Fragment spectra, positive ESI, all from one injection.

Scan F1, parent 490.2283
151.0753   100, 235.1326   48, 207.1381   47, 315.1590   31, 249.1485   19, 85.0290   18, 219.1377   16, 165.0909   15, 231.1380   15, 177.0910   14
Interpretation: Tentative composition C22H36NO11+. Collision energy 27.5.

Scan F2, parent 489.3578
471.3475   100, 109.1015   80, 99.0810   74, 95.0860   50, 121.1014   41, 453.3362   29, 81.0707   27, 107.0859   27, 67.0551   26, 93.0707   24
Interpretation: The ion is C30H49O5+. Collision energy 27.5.

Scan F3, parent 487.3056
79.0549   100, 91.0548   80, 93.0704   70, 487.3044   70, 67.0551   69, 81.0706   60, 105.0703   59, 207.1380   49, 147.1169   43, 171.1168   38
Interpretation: The ion is C29H43O6+. Collision energy 27.5.

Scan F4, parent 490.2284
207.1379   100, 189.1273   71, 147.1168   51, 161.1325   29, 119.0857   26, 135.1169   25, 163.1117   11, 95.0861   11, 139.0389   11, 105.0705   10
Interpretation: Likely formula C22H32O11 ([M+NH4]+, ion C22H36NO11+). Collision energy 27.5.

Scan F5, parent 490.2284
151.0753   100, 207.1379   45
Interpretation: Likely formula C22H32O11 ([M+NH4]+, ion C22H36NO11+). Collision energy 27.5.

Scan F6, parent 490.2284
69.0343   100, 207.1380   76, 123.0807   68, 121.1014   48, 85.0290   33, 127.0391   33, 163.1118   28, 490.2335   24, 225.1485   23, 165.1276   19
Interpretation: Likely formula C22H32O11 ([M+NH4]+, ion C22H36NO11+). Collision energy 27.5.

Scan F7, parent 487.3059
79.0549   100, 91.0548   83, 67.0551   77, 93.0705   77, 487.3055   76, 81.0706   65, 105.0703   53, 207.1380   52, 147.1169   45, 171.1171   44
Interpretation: The ion is C29H43O6+. Collision energy 27.5.

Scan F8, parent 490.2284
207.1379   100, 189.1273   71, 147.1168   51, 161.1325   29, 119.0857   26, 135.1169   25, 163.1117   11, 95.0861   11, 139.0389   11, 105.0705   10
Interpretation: Likely formula C22H32O11 ([M+NH4]+, ion C22H36NO11+). Collision energy 27.5.

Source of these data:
Organism listed for the study: Ardisia japonica
Acquired on: Q Exactive
Title: Reference metabolome of Ardisia japonica, several tissues, redundant spectra removed
